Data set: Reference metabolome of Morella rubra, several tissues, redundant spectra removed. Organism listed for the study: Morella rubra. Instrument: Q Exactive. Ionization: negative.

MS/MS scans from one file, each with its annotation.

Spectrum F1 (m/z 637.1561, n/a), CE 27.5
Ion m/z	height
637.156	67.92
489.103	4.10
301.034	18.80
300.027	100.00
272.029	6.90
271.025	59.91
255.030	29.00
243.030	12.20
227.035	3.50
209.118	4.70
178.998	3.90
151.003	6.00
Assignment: Ion C32H29O14-, likely [M-H]- of C32H30O14; structure open. Estimated probability 0.97.
Fragment ions: 209.118 = C12H17O3- | 243.030 = C13H7O5- | 300.027 = C15H8O7-• | 489.103 = C23H21O12- | 637.156 = C32H29O14- precursor

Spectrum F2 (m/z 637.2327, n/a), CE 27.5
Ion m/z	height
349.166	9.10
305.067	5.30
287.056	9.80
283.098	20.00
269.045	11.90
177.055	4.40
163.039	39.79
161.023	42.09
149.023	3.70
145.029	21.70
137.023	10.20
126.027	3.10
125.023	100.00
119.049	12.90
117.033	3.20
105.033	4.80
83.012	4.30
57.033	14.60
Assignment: Unassigned.

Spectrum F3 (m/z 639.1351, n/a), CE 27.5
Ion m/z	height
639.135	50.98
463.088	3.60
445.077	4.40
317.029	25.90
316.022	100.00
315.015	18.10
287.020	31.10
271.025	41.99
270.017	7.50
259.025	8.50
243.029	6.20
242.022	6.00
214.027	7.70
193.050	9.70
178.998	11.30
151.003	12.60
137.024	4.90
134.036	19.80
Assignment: Ion C31H27O15-, likely [M-H]- of C31H28O15; structure open. Estimated probability 0.99.
Fragment ions: 137.024 = C7H5O3- | 193.050 = C10H9O4- | 243.029 = C13H7O5- | 259.025 = C13H7O6- | 316.022 = C15H8O8-• | 445.077 = C21H17O11- | 639.135 = C31H27O15- precursor
Structure candidates for C31H28O15 [M-H]-, most likely first: COc1cc(C=CC(=O)OC2C(Oc3c(-c4cc(O)c(O)c(O)c4)oc4cc(O)cc(O)c4c3=O)OC(C)C(O)C2O)ccc1O (in silico) 0.10 | COc1cc(C=CC(=O)OC2C(C)OC(Oc3c(-c4cc(O)c(O)c(O)c4)oc4cc(O)cc(O)c4c3=O)C(O)C2O)ccc1O (in silico) 0.10 | not listed 0.80

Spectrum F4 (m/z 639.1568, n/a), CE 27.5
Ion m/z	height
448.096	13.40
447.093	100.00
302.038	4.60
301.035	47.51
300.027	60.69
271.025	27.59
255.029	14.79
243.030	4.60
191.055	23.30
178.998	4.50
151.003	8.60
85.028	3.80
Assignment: The ion is C28H31O17-. Class: Flavonoids. Estimated probability 0.99.
Fragment ions: 191.055 = C7H11O6- | 243.030 = C13H7O5- | 300.027 = C15H8O7-• | 301.035 = C15H9O7- | 447.093 = C21H19O11-

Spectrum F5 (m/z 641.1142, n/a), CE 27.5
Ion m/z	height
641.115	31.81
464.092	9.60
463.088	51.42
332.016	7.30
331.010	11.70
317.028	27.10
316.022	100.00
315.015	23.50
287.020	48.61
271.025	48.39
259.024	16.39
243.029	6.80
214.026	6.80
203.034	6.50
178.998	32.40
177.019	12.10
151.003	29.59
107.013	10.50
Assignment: Ion C30H25O16-, likely [M-H]- of C30H26O16; structure open. Class: Flavonoids. Estimated probability 0.99.
Fragment ions: 177.019 = C9H5O4- | 203.034 = C11H7O4- | 243.029 = C13H7O5- | 259.024 = C13H7O6- | 316.022 = C15H8O8-• | 463.088 = C21H19O12- | 641.115 = C30H25O16- precursor

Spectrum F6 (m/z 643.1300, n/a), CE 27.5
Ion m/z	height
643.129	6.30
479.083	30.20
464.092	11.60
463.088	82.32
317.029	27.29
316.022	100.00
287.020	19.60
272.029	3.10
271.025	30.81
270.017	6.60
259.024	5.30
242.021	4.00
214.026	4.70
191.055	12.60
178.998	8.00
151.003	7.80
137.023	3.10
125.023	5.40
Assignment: Ion C30H27O16-, likely [M-H]- of C30H28O16; structure open. Class: Flavonoids. Estimated probability 0.96.
Fragment ions: 191.055 = C7H11O6- | 259.024 = C13H7O6- | 316.022 = C15H8O8-• | 463.088 = C21H19O12- | 479.083 = C21H19O13- | 643.129 = C30H27O16- precursor

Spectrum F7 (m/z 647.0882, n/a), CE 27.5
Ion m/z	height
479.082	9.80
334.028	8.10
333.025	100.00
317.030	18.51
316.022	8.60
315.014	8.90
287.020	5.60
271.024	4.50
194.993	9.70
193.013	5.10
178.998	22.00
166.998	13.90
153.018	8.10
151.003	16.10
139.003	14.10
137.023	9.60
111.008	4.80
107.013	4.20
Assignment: Ion C28H23O18-, likely [M-H]- of C28H24O18; structure open. Estimated probability 0.98.
Fragment ions: 317.030 = C15H9O8- | 333.025 = C15H9O9- | 479.082 = C21H19O13-

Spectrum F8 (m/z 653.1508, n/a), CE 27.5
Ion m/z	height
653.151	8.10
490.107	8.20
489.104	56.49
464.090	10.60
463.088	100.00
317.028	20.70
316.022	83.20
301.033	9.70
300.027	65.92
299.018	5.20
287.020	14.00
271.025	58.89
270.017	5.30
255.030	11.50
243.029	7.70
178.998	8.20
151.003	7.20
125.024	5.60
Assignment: Ion C32H29O15-, likely [M-H]- of C32H30O15; structure open. Estimated probability 0.97.
Fragment ions: 125.024 = C6H5O3- | 243.029 = C13H7O5- | 300.027 = C15H8O7-• | 316.022 = C15H8O8-• | 463.088 = C21H19O12- | 489.104 = C23H21O12- | 653.151 = C32H29O15- precursor

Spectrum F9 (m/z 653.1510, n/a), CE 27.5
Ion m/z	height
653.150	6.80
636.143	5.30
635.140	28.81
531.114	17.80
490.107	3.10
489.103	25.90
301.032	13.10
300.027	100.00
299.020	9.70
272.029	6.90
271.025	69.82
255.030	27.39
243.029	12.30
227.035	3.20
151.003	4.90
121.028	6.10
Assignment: Ion C32H29O15-, likely [M-H]- of C32H30O15; structure open. Class: Flavonoids. Estimated probability 0.98.
Fragment ions: 243.029 = C13H7O5- | 300.027 = C15H8O7-• | 489.103 = C23H21O12- | 531.114 = C25H23O13- | 635.140 = C32H27O14- (H2O lost) | 653.150 = C32H29O15- precursor

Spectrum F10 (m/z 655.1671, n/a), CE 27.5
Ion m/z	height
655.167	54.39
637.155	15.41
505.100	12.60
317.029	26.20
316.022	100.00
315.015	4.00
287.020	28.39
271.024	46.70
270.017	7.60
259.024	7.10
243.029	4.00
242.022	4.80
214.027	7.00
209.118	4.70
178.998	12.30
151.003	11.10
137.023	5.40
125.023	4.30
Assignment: Formula only (level 4): C26H25FN10O10, [M-H]-.
Fragment ions: 242.022 = C8H5FN3O5- | 243.029 = C6H4FN6O4- | 270.017 = C9H5FN3O6- | 317.029 = C8H6FN6O7- | 637.155 = C26H22FN10O9- (H2O lost) | 655.167 = C26H24FN10O10- precursor

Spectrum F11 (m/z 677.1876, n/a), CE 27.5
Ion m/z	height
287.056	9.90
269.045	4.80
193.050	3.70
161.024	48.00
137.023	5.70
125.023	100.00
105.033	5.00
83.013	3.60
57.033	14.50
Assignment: Not annotated.

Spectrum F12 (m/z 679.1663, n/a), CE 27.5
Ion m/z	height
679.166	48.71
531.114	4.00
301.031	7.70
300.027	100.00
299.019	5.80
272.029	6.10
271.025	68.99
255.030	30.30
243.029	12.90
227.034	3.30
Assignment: Ion C34H31O15-, likely [M-H]- of C34H32O15; structure open. Class: Flavonoids. Estimated probability 0.99.
Fragment ions: 243.029 = C13H7O5- | 300.027 = C15H8O7-• | 531.114 = C25H23O13- | 679.166 = C34H31O15- precursor

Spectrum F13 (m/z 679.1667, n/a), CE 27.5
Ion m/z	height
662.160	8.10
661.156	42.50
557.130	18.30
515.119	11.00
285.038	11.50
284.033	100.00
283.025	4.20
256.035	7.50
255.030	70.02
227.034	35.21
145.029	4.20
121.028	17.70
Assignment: Ion C34H31O15-, likely [M-H]- of C34H32O15; structure open. Class: Flavonoids. Estimated probability 0.96.
Fragment ions: 145.029 = C9H5O2- | 227.034 = C13H7O4- | 284.033 = C15H8O6-• | 515.119 = C25H23O12- | 557.130 = C27H25O13- | 661.156 = C34H29O14- (H2O lost)

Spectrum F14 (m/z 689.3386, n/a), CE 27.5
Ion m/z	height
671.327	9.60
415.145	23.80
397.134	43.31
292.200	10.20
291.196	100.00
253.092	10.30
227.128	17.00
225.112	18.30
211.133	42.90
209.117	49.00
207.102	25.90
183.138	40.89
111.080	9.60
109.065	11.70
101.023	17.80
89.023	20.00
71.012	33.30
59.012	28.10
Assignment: The ion is C33H53O15-. Class: Fatty Acyls. Estimated probability 0.96.
Fragment ions: 183.138 = C11H19O2- | 207.102 = C12H15O3- | 211.133 = C12H19O3- | 227.128 = C12H19O4- | 253.092 = C9H17O8- | 291.196 = C18H27O3- | 397.134 = C15H25O12- | 415.145 = C15H27O13- | 671.327 = C33H51O14- (H2O lost)

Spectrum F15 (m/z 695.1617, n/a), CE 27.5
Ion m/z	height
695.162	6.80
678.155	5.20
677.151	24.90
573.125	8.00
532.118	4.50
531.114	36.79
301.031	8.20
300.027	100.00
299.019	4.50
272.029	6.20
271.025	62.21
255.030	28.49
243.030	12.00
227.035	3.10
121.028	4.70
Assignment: Ion C34H31O16-, likely [M-H]- of C34H32O16; structure open. Class: Flavonoids. Estimated probability 0.96.
Fragment ions: 243.030 = C13H7O5- | 300.027 = C15H8O7-• | 531.114 = C25H23O13- | 573.125 = C27H25O14- | 677.151 = C34H29O15- (H2O lost) | 695.162 = C34H31O16- precursor

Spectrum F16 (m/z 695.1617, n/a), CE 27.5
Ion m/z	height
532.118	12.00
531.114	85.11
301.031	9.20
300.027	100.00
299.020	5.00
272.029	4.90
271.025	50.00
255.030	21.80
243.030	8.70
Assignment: Ion C34H31O16-, likely [M-H]- of C34H32O16; structure open. Class: Flavonoids. Estimated probability 0.96.
Fragment ions: 243.030 = C13H7O5- | 300.027 = C15H8O7-• | 531.114 = C25H23O13-

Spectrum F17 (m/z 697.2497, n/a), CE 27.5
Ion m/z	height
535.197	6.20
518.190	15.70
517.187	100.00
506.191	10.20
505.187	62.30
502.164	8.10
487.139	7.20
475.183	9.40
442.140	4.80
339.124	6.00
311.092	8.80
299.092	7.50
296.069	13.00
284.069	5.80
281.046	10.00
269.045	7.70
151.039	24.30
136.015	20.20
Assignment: Ion C36H41O14-, likely [M-H]- of C36H42O14; structure open. Estimated probability 0.99.
Fragment ions: 151.039 = C8H7O3- | 269.045 = C15H9O5- | 281.046 = C16H9O5- | 296.069 = C17H12O5-• | 299.092 = C17H15O5- | 311.092 = C18H15O5- | 339.124 = C20H19O5- | 475.183 = C21H31O12- | 487.139 = C28H23O8- | 505.187 = C29H29O8- | 517.187 = C30H29O8- | 535.197 = C30H31O9-
Structure candidates for C36H42O14 [M-H]-, most likely first: COc1cc(C2Oc3c(OC)cc(C4OCC5C(c6ccc(OC7OC(CO)C(O)C(O)C7O)c(OC)c6)OCC45)cc3C2CO)ccc1O (in silico) 0.11 | COc1cc(C2Oc3c(OC)cc(C4OCC5C(c6ccc(O)c(OC)c6)OCC45)cc3C2COC2OC(CO)C(O)C(O)C2O)ccc1O (in silico) 0.03 | not listed 0.86

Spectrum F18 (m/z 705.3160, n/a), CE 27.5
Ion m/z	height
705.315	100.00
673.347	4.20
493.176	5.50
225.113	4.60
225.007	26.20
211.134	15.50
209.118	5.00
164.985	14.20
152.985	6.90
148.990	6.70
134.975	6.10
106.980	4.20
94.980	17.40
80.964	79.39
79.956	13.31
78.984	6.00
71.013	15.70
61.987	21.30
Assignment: Unknown.

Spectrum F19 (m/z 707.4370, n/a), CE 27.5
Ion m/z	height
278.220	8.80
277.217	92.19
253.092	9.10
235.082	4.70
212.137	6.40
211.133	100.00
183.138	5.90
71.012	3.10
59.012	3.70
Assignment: No confident match or formula.

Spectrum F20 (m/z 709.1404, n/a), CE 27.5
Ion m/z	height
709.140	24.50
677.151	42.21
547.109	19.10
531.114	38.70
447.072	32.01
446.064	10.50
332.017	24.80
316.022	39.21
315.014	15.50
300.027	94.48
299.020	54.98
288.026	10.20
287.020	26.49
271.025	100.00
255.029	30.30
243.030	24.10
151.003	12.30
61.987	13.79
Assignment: Tentative composition C34H29O17-. Estimated probability 0.82.
Fragment ions: 243.030 = C13H7O5- | 300.027 = C15H8O7-• | 316.022 = C15H8O8-• | 332.017 = C15H8O9-• | 446.064 = C24H14O9-• | 447.072 = C24H15O9- | 531.114 = C25H23O13- | 547.109 = C25H23O14- | 709.140 = C34H29O17- precursor

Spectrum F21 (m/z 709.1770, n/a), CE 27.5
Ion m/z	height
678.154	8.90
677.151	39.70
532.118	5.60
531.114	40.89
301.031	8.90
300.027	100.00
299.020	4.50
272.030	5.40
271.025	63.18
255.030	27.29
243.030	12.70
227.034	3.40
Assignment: Ion C35H33O16-, likely [M-H]- of C35H34O16; structure open. Class: Flavonoids. Estimated probability 0.97.
Fragment ions: 243.030 = C13H7O5- | 300.027 = C15H8O7-• | 531.114 = C25H23O13- | 677.151 = C34H29O15- (CH4O lost)

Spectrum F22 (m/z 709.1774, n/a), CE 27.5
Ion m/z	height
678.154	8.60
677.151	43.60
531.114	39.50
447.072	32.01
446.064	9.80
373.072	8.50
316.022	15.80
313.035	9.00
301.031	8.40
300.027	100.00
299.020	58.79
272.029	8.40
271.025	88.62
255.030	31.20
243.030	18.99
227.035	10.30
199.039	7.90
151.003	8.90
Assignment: Ion C35H33O16-, likely [M-H]- of C35H34O16; structure open. Class: Flavonoids. Estimated probability 0.94.
Fragment ions: 199.039 = C12H7O3- | 227.035 = C13H7O4- | 243.030 = C13H7O5- | 300.027 = C15H8O7-• | 313.035 = C16H9O7- | 316.022 = C15H8O8-• | 373.072 = C22H13O6- | 447.072 = C24H15O9- | 531.114 = C25H23O13- | 677.151 = C34H29O15- (CH4O lost)

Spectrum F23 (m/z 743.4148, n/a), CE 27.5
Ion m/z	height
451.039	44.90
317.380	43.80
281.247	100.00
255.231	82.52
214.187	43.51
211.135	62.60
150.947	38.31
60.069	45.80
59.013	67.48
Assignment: Not annotated.

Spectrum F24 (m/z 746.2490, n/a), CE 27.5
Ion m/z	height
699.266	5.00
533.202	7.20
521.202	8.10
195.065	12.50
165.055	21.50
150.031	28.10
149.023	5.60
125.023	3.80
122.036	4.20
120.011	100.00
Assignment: Unknown.

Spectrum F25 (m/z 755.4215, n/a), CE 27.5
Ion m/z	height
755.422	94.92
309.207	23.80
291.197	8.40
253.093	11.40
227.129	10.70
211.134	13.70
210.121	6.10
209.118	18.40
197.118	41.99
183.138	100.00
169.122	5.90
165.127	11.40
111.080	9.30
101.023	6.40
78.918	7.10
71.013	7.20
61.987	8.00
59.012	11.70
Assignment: Unassigned.

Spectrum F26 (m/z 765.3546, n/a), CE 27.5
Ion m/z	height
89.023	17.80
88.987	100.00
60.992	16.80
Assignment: Unassigned.

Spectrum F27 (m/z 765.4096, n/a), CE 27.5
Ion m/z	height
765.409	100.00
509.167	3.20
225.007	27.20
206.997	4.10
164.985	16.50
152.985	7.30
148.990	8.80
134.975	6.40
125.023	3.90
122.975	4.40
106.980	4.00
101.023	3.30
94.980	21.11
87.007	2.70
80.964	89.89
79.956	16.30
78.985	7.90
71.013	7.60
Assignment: Unknown.

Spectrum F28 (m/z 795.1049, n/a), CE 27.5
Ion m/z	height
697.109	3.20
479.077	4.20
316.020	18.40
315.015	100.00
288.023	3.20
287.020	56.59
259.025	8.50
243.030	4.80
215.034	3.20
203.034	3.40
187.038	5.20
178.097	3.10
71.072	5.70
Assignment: The ion is C36H27O21-. Estimated probability 0.91.
Fragment ions: 243.030 = C13H7O5- | 259.025 = C13H7O6- | 479.077 = C28H15O8-

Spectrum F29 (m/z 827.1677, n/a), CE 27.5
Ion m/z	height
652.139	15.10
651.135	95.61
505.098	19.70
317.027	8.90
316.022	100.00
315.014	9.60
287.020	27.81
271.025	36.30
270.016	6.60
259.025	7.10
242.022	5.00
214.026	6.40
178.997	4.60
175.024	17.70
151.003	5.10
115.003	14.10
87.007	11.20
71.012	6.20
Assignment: Ion C38H35O21-, likely [M-H]- of C38H36O21; structure open. Class: Flavonoids. Estimated probability 0.95.
Fragment ions: 175.024 = C6H7O6- | 259.025 = C13H7O6- | 316.022 = C15H8O8-• | 505.098 = C23H21O13- | 651.135 = C32H27O15-
